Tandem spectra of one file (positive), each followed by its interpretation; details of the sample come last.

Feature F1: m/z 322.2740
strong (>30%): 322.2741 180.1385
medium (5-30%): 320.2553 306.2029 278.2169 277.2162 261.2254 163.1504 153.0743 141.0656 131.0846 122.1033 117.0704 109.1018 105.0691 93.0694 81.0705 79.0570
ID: The ion is C20H36NO2+. (p = 0.98). Retention time: 5.1 min.
Fragment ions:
  81.0705 C6H9+
  93.0694 C7H9+
  105.0691 C8H9+
  109.1018 C8H13+
  117.0704 C9H9+
  131.0846 C10H11+
  180.1385 C11H18NO+
  277.2162 C18H29O2+ loss of C2H7N
  322.2741 precursor
Chance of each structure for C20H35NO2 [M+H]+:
  N-hydroxyicosa-8,11,14-trienamide, CCCCCC=CCC=CCC=CCCCCCCC(=O)NO, p=0.10
  N-ethoxyoctadeca-9,12,15-trienamide, CCC=CCC=CCC=CCCCCCCCC(=O)NOCC, p=0.04
  none of these, p=0.86

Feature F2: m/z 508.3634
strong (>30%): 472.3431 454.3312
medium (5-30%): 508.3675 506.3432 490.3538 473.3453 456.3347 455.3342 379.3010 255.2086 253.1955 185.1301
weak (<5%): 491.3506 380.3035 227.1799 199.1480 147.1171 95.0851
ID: Ion C29H50NO6+, likely [M+H]+ of C29H49NO6; structure open. Likely class: Steroids and steroid derivatives. (p = 0.97). Retention time: 5.1 min.
Fragment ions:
  95.0851 C7H11+
  147.1171 C11H15+
  199.1480 C15H19+
  227.1799 C17H23+
  253.1955 C19H25+
  454.3312 C29H44NO3+ loss of 3 H2O
  472.3431 C29H46NO4+ loss of 2 H2O
  508.3675 precursor

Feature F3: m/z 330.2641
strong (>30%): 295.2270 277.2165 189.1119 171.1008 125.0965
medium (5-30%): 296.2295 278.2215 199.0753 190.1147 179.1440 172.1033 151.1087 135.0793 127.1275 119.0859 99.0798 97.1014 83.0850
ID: Ion C18H36NO4+, likely [M+NH4]+ of C18H32O4; structure open. (p = 0.91). Retention time: 5.2 min.
Fragment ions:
  83.0850 C6H11+
  97.1014 C7H13+
  99.0798 C6H11O+
  119.0859 C9H11+
  125.0965 C8H13O+
  135.0793 C9H11O+
  171.1008 C9H15O3+
  189.1119 C9H17O4+
  277.2165 C18H29O2+ loss of 2 H2O + NH3
  295.2270 C18H31O3+ loss of H2O + NH3

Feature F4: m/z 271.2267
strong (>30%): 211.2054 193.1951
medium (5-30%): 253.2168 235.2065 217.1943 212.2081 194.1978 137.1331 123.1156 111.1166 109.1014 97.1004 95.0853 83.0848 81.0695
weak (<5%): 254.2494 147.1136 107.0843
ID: Ion C16H31O3+, likely [M+H]+ of C16H30O3; structure open. (p = 0.88). Retention time: 5.2 min.
Fragment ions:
  81.0695 C6H9+
  83.0848 C6H11+
  95.0853 C7H11+
  97.1004 C7H13+
  109.1014 C8H13+
  111.1166 C8H15+
  123.1156 C9H15+
  137.1331 C10H17+
  193.1951 C14H25+ loss of C2H6O3
  211.2054 C14H27O+ loss of C2H4O2
  217.1943 C16H25+ loss of 3 H2O

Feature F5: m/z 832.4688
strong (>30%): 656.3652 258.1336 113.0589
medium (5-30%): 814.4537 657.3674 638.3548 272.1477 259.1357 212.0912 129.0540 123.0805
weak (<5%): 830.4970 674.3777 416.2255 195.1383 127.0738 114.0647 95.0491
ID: Ion C41H70NO16+, likely [M+H]+ of C41H69NO16; structure open. Likely class: Organooxygen compounds. (p = 0.92). Retention time: 5.2 min.
Fragment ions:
  95.0491 C6H7O+
  113.0589 C6H9O2+
  123.0805 C8H11O+
  129.0540 C6H9O3+
  212.0912 C10H14NO4+
  258.1336 C12H20NO5+
  272.1477 C13H22NO5+
  416.2255 C20H34NO8+
  638.3548 C33H52NO11+
  656.3652 C33H54NO12+
  814.4537 C41H68NO15+ loss of H2O

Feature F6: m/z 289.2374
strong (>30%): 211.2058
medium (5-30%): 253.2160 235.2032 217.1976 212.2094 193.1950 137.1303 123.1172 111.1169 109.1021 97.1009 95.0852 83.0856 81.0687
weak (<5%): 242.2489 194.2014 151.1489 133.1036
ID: Ion C16H33O4+, likely [M+H]+ of C16H32O4; structure open. (p = 0.94). Retention time: 5.2 min.
Fragment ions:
  83.0856 C6H11+
  95.0852 C7H11+
  97.1009 C7H13+
  111.1169 C8H15+
  123.1172 C9H15+
  193.1950 C14H25+ loss of C2H8O4
  211.2058 C14H27O+ loss of C2H6O3
  253.2160 C16H29O2+ loss of 2 H2O

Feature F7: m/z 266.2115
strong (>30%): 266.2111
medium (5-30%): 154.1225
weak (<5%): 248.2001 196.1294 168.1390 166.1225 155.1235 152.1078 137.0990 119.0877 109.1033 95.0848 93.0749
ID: The ion is C16H28NO2+. (p = 0.99). Retention time: 5.5 min.
Fragment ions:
  95.0848 C7H11+
  154.1225 C9H16NO+
  166.1225 C10H16NO+
  248.2001 C16H26NO+ loss of H2O
  266.2111 precursor

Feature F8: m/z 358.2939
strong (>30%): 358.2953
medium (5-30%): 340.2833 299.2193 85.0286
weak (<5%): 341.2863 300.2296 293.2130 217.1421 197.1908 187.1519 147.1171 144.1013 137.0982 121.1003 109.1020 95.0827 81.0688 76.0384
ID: [M+H]+ of CAR 13:0, C20H39NO4 (rule-based lipid annotation). The spectrum gives chain length, not branching or attachment site. Retention time: 5.9 min.
Fragment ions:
  76.0384 C2H6NO2+
  81.0688 C6H9+
  85.0286 C4H5O2+
  121.1003 C9H13+
  144.1013 C7H14NO2+
  147.1171 C11H15+
  217.1421 C11H21O4+
  340.2833 C20H38NO3+ loss of H2O
  358.2953 precursor

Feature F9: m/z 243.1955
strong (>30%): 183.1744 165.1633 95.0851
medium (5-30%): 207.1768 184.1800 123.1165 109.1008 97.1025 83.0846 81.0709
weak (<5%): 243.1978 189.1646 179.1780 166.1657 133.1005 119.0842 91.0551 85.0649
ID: The ion is C14H27O3+. (p = 1.00). Retention time: 6.0 min.
Fragment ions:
  83.0846 C6H11+
  95.0851 C7H11+
  109.1008 C8H13+
  123.1165 C9H15+
  133.1005 C10H13+
  165.1633 C12H21+ loss of C2H6O3
  183.1744 C12H23O+ loss of C2H4O2
  243.1978 precursor
Chance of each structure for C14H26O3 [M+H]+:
  [(Z)-12-hydroxydodec-9-enyl] acetate, CC(=O)OCCCCCCCCC=CCCO, p=0.15
  none of these, p=0.85

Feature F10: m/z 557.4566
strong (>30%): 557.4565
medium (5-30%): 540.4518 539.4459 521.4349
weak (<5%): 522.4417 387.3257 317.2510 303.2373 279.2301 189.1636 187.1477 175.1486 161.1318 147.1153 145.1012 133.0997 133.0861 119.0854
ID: Ion formula probably C36H61O4+. (p = 0.81). Retention time: 6.0 min.
Fragment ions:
  119.0854 C9H11+
  145.1012 C11H13+
  161.1318 C12H17+
  175.1486 C13H19+
  187.1477 C14H19+
  189.1636 C14H21+
  387.3257 C26H43O2+
  521.4349 C36H57O2+ loss of 2 H2O
  522.4417 C36H58O2+•
  539.4459 C36H59O3+ loss of H2O
  557.4565 precursor

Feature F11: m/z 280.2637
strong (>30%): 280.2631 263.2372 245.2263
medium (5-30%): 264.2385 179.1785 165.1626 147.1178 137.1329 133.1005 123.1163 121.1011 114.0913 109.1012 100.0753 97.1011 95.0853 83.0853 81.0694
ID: The ion is C18H34NO+. (p = 1.00). Retention time: 6.8 min.
Fragment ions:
  81.0694 C6H9+
  83.0853 C6H11+
  95.0853 C7H11+
  97.1011 C7H13+
  100.0753 C5H10NO+
  109.1012 C8H13+
  114.0913 C6H12NO+
  121.1011 C9H13+
  123.1163 C9H15+
  133.1005 C10H13+
  137.1329 C10H17+
  165.1626 C12H21+
  179.1785 C13H23+
  245.2263 C18H29+ loss of H2O + NH3
  263.2372 C18H31O+ loss of NH3
  280.2631 precursor

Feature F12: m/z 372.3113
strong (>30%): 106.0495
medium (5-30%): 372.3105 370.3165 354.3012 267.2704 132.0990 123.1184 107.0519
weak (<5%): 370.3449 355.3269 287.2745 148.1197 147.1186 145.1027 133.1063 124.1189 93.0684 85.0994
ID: The ion is C21H42NO4+. Likely class: Carboxylic acids and derivatives. (p = 1.00). Retention time: 7.2 min.
Fragment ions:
  106.0495 C3H8NO3+
  372.3105 precursor

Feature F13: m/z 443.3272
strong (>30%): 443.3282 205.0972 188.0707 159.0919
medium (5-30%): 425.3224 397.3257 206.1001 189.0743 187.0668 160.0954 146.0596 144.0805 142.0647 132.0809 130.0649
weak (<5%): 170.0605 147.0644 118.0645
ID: C27H42N2O3, seen as [M+H]+. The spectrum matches C16:0 N-Acyl Tryptophan, CCCCCCCCCCCCCCCC(=O)NC(Cc1c[nH]c2ccccc12)C(=O)O (MSI level 2). Chain, branch and double-bond positions are not determined. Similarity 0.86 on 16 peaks. Retention time: 7.4 min.
Fragment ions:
  118.0645 C8H8N+
  130.0649 C9H8N+
  132.0809 C9H10N+
  142.0647 C10H8N+
  144.0805 C10H10N+
  146.0596 C9H8NO+
  159.0919 C10H11N2+
  170.0605 C11H8NO+
  188.0707 C11H10NO2+
  205.0972 C11H13N2O2+
  443.3282 precursor

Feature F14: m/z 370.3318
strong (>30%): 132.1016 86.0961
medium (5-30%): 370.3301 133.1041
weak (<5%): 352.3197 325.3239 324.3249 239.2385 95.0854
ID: Putatively Leu-C16:0 (C22H43NO3, [M+H]+): C(C)(C)CC(NC(=O)CCCCCCCCCCCCCCC)C(=O)O Chain isomers are possible. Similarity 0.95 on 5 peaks. Retention time: 7.6 min.
Fragment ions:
  86.0961 C5H12N+
  95.0854 C7H11+
  132.1016 C6H14NO2+
  324.3249 C21H42NO+ loss of CH2O2
  352.3197 C22H42NO2+ loss of H2O
  370.3301 precursor

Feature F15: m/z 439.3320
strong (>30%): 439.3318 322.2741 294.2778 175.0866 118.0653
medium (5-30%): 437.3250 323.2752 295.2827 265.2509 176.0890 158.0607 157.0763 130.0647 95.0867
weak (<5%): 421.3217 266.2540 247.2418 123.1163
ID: Ion C28H43N2O2+, likely [M+H]+ of C28H42N2O2; structure open. Likely class: Indoles and derivatives. (p = 0.97). Retention time: 7.8 min.
Fragment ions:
  118.0653 C8H8N+
  123.1163 C9H15+
  130.0647 C9H8N+
  157.0763 C10H9N2+
  158.0607 C10H8NO+
  175.0866 C10H11N2O+
  247.2418 C18H31+
  294.2778 C19H36NO+
  322.2741 C20H36NO2+
  421.3217 C28H41N2O+ loss of H2O
  439.3318 precursor
Chance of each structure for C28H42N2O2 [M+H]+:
  N-[2-(1H-indol-3-yl)-2-oxoethyl]octadec-9-enamide, CCCCCCCCC=CCCCCCCCC(=O)NCC(=O)c1c[nH]c2ccccc12 (in silico), p=0.19
  none of these, p=0.81

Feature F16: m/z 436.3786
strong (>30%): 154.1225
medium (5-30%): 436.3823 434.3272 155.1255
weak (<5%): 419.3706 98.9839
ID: Ion C27H50NO3+, likely [M+H]+ of C27H49NO3; structure open. (p = 0.97). Retention time: 8.0 min.
Fragment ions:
  154.1225 C9H16NO+
  436.3823 precursor

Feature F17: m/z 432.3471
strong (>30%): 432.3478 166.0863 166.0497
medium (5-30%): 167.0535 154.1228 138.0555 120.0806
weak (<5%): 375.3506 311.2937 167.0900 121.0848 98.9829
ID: Ion C27H46NO3+, likely [M+H]+ of C27H45NO3; structure open. (p = 0.95). Retention time: 8.1 min.
Fragment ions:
  120.0806 C8H10N+
  138.0555 C7H8NO2+
  154.1228 C9H16NO+
  166.0497 C8H8NO3+
  166.0863 C9H12NO2+
  432.3478 precursor
Chance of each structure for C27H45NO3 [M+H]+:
  Cc1cc(O)c(N=O)c2c1OC(C)(CCCC(C)CCCC(C)CCCC(C)C)CC2, p=0.10
  N-Stearoyl phenylalanine, CCCCCCCCCCCCCCCCCC(=O)NC(Cc1ccccc1)C(=O)O, p=0.03
  none of these, p=0.87

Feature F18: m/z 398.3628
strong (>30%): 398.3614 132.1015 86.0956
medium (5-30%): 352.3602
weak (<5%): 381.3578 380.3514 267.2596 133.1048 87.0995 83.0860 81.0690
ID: Level 2: C24H47NO3 | [M+H]+ | CCCCCCCCCCCCCCCCCC(=O)NC(CC(C)C)C(=O)O Chain, branch and double-bond positions are not determined. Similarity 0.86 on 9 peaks. Retention time: 8.1 min.
Fragment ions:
  81.0690 C6H9+
  83.0860 C6H11+
  86.0956 C5H12N+
  132.1015 C6H14NO2+
  398.3614 precursor

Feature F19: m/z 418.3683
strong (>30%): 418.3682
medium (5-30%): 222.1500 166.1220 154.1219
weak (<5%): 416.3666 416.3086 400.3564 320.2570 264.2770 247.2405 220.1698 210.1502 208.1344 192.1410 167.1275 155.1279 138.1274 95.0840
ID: The ion is C27H48NO2+. (p = 0.99). Retention time: 8.4 min.
Fragment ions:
  138.1274 C9H16N+
  154.1219 C9H16NO+
  166.1220 C10H16NO+
  220.1698 C14H22NO+
  247.2405 C18H31+
  320.2570 C20H34NO2+ loss of C7H14
  400.3564 C27H46NO+ loss of H2O
  418.3682 precursor

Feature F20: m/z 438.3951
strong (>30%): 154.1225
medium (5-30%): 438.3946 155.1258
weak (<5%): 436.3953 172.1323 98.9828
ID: Ion C27H52NO3+, likely [M+H]+ of C27H51NO3; structure open. Likely class: Carboxylic acids and derivatives. (p = 0.99). Retention time: 8.4 min.
Fragment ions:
  154.1225 C9H16NO+
  438.3946 precursor
Chance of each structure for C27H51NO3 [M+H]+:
  CCCCCCCCCCCCCCCCCC(=O)NCC1(CC(=O)O)CCCCC1 (in silico), p=0.23
  none of these, p=0.77

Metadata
Organism or sample type: Homo sapiens
MS platform: maXis impact HD
Study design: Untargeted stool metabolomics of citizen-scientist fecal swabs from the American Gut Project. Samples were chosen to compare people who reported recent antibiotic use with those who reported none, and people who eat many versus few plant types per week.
Extract: 90% ethanol-water
Material: stool (fecal swab)
Method: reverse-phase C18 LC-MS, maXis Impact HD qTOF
Dataset: American Gut Phase 1 - Metabolomics
